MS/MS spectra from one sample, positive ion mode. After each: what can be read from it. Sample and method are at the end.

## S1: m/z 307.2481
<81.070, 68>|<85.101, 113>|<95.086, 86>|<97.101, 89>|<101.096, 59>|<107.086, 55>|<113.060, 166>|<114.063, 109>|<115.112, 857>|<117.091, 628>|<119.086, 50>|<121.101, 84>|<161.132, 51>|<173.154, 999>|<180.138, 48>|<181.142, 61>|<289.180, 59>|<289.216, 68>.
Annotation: C16H35O5+; most likely C16H34O5 as [M+H]+. No structure assigned. Likely class: Organooxygen compounds. RT = 554 s.
Assigned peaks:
81.070 C6H9+
85.101 C6H13+
95.086 C7H11+
97.101 C7H13+
101.096 C6H13O+
107.086 C8H11+
113.060 C6H9O2+
115.112 C7H15O+
117.091 C6H13O2+
119.086 C9H11+
121.101 C9H13+
161.132 C12H17+
173.154 C10H21O2+

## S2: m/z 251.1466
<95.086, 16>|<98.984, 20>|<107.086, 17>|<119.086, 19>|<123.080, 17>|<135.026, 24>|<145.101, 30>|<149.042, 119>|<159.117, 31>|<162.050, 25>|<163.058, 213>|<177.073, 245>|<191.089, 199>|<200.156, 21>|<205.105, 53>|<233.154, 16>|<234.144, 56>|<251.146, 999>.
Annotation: Ion formula C15H23OS+; adduct and structure open. RT = 580 s.
Assigned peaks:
95.086 C7H11+
107.086 C8H11+
119.086 C9H11+
123.080 C8H11O+
135.026 C8H7S+
145.101 C11H13+
149.042 C9H9S+
159.117 C12H15+
162.050 C10H10S+•
163.058 C10H11S+
177.073 C11H13S+
191.089 C12H15S+
205.105 C13H17S+
234.144 C15H22S+•
251.146 precursor

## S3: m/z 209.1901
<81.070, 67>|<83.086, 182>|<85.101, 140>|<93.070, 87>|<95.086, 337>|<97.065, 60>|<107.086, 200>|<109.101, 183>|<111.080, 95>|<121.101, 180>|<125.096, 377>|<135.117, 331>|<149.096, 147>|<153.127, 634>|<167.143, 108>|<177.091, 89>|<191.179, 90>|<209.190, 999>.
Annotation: Ion formula C14H25O+; adduct and structure open. RT = 572 s.
Assigned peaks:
81.070 C6H9+
83.086 C6H11+
85.101 C6H13+
93.070 C7H9+
95.086 C7H11+
97.065 C6H9O+
107.086 C8H11+
109.101 C8H13+
111.080 C7H11O+
121.101 C9H13+
125.096 C8H13O+
135.117 C10H15+
153.127 C10H17O+
167.143 C11H19O+
191.179 C14H23+
209.190 precursor

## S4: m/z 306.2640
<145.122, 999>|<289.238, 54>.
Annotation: Ion formula probably C16H36NO4+. RT = 567 s.
Assigned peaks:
145.122 C8H17O2+
289.238 C16H33O4+

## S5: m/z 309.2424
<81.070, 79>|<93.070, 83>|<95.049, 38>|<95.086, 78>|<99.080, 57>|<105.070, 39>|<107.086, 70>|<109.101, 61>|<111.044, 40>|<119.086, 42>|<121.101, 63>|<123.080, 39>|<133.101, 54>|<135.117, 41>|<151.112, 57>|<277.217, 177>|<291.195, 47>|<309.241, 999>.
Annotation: Ion formula C19H33O3+; adduct and structure open. Likely class: Fatty Acyls. RT = 580 s.
Assigned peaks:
81.070 C6H9+
93.070 C7H9+
95.049 C6H7O+
95.086 C7H11+
99.080 C6H11O+
105.070 C8H9+
107.086 C8H11+
109.101 C8H13+
111.044 C6H7O2+
119.086 C9H11+
121.101 C9H13+
123.080 C8H11O+
133.101 C10H13+
135.117 C10H15+
151.112 C10H15O+
277.217 C18H29O2+
309.241 precursor

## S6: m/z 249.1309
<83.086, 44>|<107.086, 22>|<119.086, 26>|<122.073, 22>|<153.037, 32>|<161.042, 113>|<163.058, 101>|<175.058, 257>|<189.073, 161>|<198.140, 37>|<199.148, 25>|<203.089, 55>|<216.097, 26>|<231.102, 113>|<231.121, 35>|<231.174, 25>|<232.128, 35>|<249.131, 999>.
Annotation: Ion formula C15H21OS+; adduct and structure open. RT = 540 s.
Assigned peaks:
83.086 C6H11+
107.086 C8H11+
119.086 C9H11+
153.037 C8H9OS+
161.042 C10H9S+
163.058 C10H11S+
175.058 C11H11S+
189.073 C12H13S+
198.140 C15H18+•
199.148 C15H19+
203.089 C13H15S+
216.097 C14H16S+•
231.121 C15H19S+
232.128 C15H20S+•
249.131 precursor

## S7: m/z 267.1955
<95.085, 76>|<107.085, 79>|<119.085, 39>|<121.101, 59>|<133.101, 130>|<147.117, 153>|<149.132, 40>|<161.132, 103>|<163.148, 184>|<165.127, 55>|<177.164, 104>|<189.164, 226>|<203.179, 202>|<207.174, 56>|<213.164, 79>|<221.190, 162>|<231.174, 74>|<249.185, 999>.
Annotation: C16H27O3+; most likely C16H26O3 as [M+H]+. No structure assigned. RT = 544 s.
Assigned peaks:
95.085 C7H11+
107.085 C8H11+
121.101 C9H13+
133.101 C10H13+
147.117 C11H15+
161.132 C12H17+
163.148 C12H19+
165.127 C11H17O+
177.164 C13H21+
189.164 C14H21+
203.179 C15H23+
207.174 C14H23O+
213.164 C16H21+
221.190 C15H25O+
231.174 C16H23O+
249.185 C16H25O2+

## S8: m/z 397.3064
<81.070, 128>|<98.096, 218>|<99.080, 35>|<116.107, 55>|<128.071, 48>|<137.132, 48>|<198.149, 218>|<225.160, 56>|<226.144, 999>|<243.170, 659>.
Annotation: C22H41N2O4+; most likely C22H40N2O4 as [M+H]+. No structure assigned. RT = 557 s.
Assigned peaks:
81.070 C6H9+
98.096 C6H12N+
116.107 C6H14NO+
128.071 C6H10NO2+
137.132 C10H17+
198.149 C11H20NO2+
225.160 C12H21N2O2+
226.144 C12H20NO3+
243.170 C12H23N2O3+

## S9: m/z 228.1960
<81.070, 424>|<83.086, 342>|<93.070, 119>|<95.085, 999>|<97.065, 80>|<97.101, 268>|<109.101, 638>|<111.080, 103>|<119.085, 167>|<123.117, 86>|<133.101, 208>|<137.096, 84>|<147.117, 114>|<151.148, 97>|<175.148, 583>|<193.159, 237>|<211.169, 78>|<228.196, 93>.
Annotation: Ion formula C13H26NO2+; adduct and structure open. Likely class: Fatty Acyls. RT = 563 s.
Assigned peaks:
81.070 C6H9+
83.086 C6H11+
93.070 C7H9+
95.085 C7H11+
97.065 C6H9O+
97.101 C7H13+
109.101 C8H13+
111.080 C7H11O+
119.085 C9H11+
123.117 C9H15+
133.101 C10H13+
147.117 C11H15+
151.148 C11H19+
175.148 C13H19+
193.159 C13H21O+
211.169 C13H23O2+
228.196 precursor

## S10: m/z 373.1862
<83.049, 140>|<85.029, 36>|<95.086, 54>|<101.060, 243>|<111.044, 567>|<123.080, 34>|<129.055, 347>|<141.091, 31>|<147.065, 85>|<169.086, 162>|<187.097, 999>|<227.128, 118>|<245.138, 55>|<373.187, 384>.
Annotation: Ion formula C18H29O8+; adduct and structure open. RT = 551 s.
Assigned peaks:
83.049 C5H7O+
95.086 C7H11+
101.060 C5H9O2+
111.044 C6H7O2+
129.055 C6H9O3+
147.065 C6H11O4+
169.086 C9H13O3+
187.097 C9H15O4+
227.128 C12H19O4+
245.138 C12H21O5+
373.187 precursor

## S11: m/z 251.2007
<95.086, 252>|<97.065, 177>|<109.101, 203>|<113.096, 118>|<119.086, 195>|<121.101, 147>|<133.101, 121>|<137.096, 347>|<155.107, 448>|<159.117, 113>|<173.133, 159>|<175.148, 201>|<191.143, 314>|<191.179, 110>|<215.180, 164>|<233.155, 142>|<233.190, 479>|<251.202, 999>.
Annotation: Ion formula C16H27O2+; adduct and structure open. RT = 533 s.
Assigned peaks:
95.086 C7H11+
97.065 C6H9O+
109.101 C8H13+
113.096 C7H13O+
119.086 C9H11+
121.101 C9H13+
133.101 C10H13+
137.096 C9H13O+
155.107 C9H15O2+
173.133 C13H17+
175.148 C13H19+
191.143 C13H19O+
191.179 C14H23+
215.180 C16H23+
233.190 C16H25O+
251.202 precursor

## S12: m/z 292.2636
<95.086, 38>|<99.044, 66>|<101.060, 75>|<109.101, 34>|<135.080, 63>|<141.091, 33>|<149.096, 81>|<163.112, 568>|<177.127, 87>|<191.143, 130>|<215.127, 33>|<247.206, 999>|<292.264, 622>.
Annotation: Ion formula C19H34NO+; adduct and structure open. Likely class: Benzene and substituted derivatives. RT = 539 s.
Assigned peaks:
135.080 C9H11O+
149.096 C10H13O+
163.112 C11H15O+
177.127 C12H17O+
191.143 C13H19O+
247.206 C17H27O+
292.264 precursor

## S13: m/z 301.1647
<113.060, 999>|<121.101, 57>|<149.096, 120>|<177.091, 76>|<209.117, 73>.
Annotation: C15H25O6+; most likely C15H24O6 as [M+H]+. No structure assigned. RT = 562 s.
Assigned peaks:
113.060 C6H9O2+
121.101 C9H13+
149.096 C10H13O+
209.117 C12H17O3+

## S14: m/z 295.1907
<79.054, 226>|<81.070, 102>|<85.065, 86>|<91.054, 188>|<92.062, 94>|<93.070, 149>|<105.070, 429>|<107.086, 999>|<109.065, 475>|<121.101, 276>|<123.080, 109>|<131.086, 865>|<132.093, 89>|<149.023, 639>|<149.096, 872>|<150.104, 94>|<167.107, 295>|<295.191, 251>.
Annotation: Ion formula C17H27O4+; adduct and structure open. RT = 558 s.
Assigned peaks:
79.054 C6H7+
81.070 C6H9+
85.065 C5H9O+
91.054 C7H7+
93.070 C7H9+
105.070 C8H9+
107.086 C8H11+
109.065 C7H9O+
121.101 C9H13+
123.080 C8H11O+
131.086 C10H11+
149.023 C8H5O3+
149.096 C10H13O+
167.107 C10H15O2+
295.191 precursor

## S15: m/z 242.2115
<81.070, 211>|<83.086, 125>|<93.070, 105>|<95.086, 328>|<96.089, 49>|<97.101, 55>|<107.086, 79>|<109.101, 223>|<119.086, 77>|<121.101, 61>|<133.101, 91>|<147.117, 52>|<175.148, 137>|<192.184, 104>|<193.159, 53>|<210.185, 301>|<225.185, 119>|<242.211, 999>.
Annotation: Ion formula C14H28NO2+; adduct and structure open. RT = 564 s.
Assigned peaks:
81.070 C6H9+
83.086 C6H11+
93.070 C7H9+
95.086 C7H11+
97.101 C7H13+
107.086 C8H11+
109.101 C8H13+
119.086 C9H11+
121.101 C9H13+
133.101 C10H13+
147.117 C11H15+
175.148 C13H19+
193.159 C13H21O+
210.185 C13H24NO+
225.185 C14H25O2+
242.211 precursor

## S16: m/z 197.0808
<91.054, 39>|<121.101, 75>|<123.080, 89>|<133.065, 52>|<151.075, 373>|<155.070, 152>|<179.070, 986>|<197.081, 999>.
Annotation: Xanthoxylin, C10H12O4, [M+H]+, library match (level 2). SMILES c1c(OC)cc(O)c(C(C)=O)c1OC No standard was run, so an isomer is possible. Class: Organic oxygen compounds / Organooxygen compounds. RT = 536 s.
Assigned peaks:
91.054 C7H7+
123.080 C8H11O+
133.065 C9H9O+
151.075 C9H11O2+
155.070 C8H11O3+
179.070 C10H11O3+
197.081 precursor

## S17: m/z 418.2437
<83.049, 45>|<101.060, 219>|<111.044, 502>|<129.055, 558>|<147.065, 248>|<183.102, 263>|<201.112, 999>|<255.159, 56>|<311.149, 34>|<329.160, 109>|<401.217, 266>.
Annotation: Level 3: C20H32O8 | [M+NH4]+ | (AA-BD)2 cylic or isomer | O=C1CCCCC(=O)OCCCCOC(=O)CCCCC(=O)OCCCCO1. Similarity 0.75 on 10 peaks. RT = 575 s.
Assigned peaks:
83.049 C5H7O+
101.060 C5H9O2+
111.044 C6H7O2+
129.055 C6H9O3+
147.065 C6H11O4+
183.102 C10H15O3+
201.112 C10H17O4+
255.159 C14H23O4+
401.217 C20H33O8+

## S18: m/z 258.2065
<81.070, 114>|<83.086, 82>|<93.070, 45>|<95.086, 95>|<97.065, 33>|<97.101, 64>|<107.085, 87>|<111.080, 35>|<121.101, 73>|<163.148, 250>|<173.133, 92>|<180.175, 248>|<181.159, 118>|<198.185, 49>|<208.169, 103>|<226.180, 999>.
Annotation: Ion formula C14H28NO3+; adduct and structure open. Likely class: Fatty Acyls. RT = 550 s.
Assigned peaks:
81.070 C6H9+
83.086 C6H11+
93.070 C7H9+
95.086 C7H11+
97.101 C7H13+
107.085 C8H11+
121.101 C9H13+
163.148 C12H19+
173.133 C13H17+
180.175 C12H22N+
181.159 C12H21O+
198.185 C12H24NO+
208.169 C13H22NO+
226.180 C13H24NO2+

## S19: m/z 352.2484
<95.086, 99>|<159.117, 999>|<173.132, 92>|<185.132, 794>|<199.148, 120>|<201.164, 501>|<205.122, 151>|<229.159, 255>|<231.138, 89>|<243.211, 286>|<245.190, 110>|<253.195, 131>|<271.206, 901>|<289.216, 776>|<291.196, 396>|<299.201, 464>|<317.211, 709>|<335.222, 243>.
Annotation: C20H34NO4+; most likely C20H30O4 as [M+NH4]+. No structure assigned. RT = 571 s.
Assigned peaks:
95.086 C7H11+
159.117 C12H15+
173.132 C13H17+
185.132 C14H17+
201.164 C15H21+
205.122 C13H17O2+
243.211 C18H27+
245.190 C17H25O+
253.195 C19H25+
271.206 C19H27O+
289.216 C19H29O2+
291.196 C18H27O3+
299.201 C20H27O2+
317.211 C20H29O3+
335.222 C20H31O4+

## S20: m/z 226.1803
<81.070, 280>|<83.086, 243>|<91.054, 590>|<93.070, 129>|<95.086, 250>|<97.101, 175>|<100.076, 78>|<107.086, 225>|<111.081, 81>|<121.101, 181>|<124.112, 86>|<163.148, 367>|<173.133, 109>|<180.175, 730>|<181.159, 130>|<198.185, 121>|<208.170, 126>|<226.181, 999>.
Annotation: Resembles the [M+H-H2O]+ spectrum of Brassylic acid (O=C(O)CCCCCCCCCCCC(=O)O, m/z 227.1642); the precursor differs by +HN -O. That gives C13H24NO2+. Most simply O replaced by NH (such as acid to amide), position undetermined. The scaffold is a hypothesis. Co-elutes with S18, which gives this ion as a fragment: possibly formed in the source. RT = 551 s.
Assigned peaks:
81.070 C6H9+
83.086 C6H11+
91.054 C7H7+
93.070 C7H9+
95.086 C7H11+
97.101 C7H13+
100.076 C5H10NO+
107.086 C8H11+
111.081 C7H11O+
121.101 C9H13+
124.112 C8H14N+
163.148 C12H19+
173.133 C13H17+
180.175 C12H22N+
181.159 C12H21O+
208.170 C13H22NO+
226.181 precursor

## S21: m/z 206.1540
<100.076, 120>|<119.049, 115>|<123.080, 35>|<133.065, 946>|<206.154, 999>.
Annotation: C13H20NO+; most likely C13H19NO as [M+H]+. No structure assigned. Likely class: Benzene and substituted derivatives. RT = 537 s.
Assigned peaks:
100.076 C5H10NO+
119.049 C8H7O+
133.065 C9H9O+
206.154 precursor

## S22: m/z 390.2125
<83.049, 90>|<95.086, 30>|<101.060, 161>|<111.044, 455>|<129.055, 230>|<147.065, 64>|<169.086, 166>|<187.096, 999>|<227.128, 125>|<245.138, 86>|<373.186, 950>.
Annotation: Ion formula C18H32NO8+; adduct and structure open. Likely class: Carboxylic acids and derivatives. RT = 547 s.
Assigned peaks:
83.049 C5H7O+
101.060 C5H9O2+
111.044 C6H7O2+
129.055 C6H9O3+
147.065 C6H11O4+
169.086 C9H13O3+
187.096 C9H15O4+
227.128 C12H19O4+
245.138 C12H21O5+
373.186 C18H29O8+

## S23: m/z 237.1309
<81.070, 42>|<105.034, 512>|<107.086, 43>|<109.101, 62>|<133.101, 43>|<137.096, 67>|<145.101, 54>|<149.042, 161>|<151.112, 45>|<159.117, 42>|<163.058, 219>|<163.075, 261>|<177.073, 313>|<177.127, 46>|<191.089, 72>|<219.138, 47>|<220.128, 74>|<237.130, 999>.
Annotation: Ion formula C14H21OS+; adduct and structure open. RT = 549 s.
Assigned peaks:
81.070 C6H9+
105.034 C7H5O+
107.086 C8H11+
109.101 C8H13+
133.101 C10H13+
137.096 C9H13O+
145.101 C11H13+
149.042 C9H9S+
151.112 C10H15O+
159.117 C12H15+
163.058 C10H11S+
177.073 C11H13S+
177.127 C12H17O+
191.089 C12H15S+
220.128 C14H20S+•
237.130 precursor

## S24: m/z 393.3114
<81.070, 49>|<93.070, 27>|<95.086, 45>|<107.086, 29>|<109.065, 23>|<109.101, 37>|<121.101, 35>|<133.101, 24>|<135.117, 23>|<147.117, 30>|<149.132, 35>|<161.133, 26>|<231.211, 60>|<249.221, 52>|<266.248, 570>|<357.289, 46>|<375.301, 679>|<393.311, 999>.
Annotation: Ion formula C23H41N2O3+; adduct and structure open. RT = 540 s.
Assigned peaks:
81.070 C6H9+
93.070 C7H9+
95.086 C7H11+
107.086 C8H11+
109.101 C8H13+
121.101 C9H13+
147.117 C11H15+
149.132 C11H17+
231.211 C17H27+
249.221 C17H29O+
266.248 C17H32NO+
357.289 C23H37N2O+
375.301 C23H39N2O2+
393.311 precursor

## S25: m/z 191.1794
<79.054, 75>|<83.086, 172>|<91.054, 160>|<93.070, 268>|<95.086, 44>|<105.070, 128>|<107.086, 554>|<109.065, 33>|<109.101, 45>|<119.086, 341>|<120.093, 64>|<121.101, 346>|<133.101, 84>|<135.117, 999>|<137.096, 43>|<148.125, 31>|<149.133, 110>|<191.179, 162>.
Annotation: Ion formula C14H23+; adduct and structure open. Possibly formed in the source. RT = 583 s.
Assigned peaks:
79.054 C6H7+
83.086 C6H11+
91.054 C7H7+
93.070 C7H9+
95.086 C7H11+
105.070 C8H9+
107.086 C8H11+
109.101 C8H13+
119.086 C9H11+
121.101 C9H13+
133.101 C10H13+
135.117 C10H15+
149.133 C11H17+
191.179 precursor

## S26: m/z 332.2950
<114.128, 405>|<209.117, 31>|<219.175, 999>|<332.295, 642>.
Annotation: Ion formula C22H38NO+; adduct and structure open. RT = 560 s.
Assigned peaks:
114.128 C7H16N+
219.175 C15H23O+
332.295 precursor

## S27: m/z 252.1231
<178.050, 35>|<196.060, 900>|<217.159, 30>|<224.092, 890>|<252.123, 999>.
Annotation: Ion formula C13H18NO4+; adduct and structure open. Likely class: Pyridines and derivatives. RT = 546 s.
Assigned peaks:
196.060 C9H10NO4+
224.092 C11H14NO4+
252.123 precursor

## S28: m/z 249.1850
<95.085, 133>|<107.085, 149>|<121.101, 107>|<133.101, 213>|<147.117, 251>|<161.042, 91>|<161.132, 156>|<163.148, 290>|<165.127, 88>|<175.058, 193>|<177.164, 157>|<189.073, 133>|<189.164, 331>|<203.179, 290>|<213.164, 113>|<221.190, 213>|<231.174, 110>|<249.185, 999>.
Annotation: Ion formula C16H25O2+; adduct and structure open. RT = 543 s.
Assigned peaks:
95.085 C7H11+
107.085 C8H11+
121.101 C9H13+
133.101 C10H13+
147.117 C11H15+
161.132 C12H17+
163.148 C12H19+
165.127 C11H17O+
177.164 C13H21+
189.164 C14H21+
203.179 C15H23+
213.164 C16H21+
221.190 C15H25O+
231.174 C16H23O+
249.185 precursor

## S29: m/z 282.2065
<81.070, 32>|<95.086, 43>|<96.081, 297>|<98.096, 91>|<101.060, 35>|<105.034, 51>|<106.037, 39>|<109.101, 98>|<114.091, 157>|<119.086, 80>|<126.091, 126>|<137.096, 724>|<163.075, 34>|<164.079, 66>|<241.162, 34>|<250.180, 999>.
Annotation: Ion formula C16H28NO3+; adduct and structure open. RT = 579 s.
Assigned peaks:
95.086 C7H11+
96.081 C6H10N+
98.096 C6H12N+
105.034 C7H5O+
109.101 C8H13+
114.091 C6H12NO+
119.086 C9H11+
126.091 C7H12NO+
137.096 C9H13O+
250.180 C15H24NO2+

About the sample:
Source given for the study: environmental samples
Instrument: Q Exactive
Study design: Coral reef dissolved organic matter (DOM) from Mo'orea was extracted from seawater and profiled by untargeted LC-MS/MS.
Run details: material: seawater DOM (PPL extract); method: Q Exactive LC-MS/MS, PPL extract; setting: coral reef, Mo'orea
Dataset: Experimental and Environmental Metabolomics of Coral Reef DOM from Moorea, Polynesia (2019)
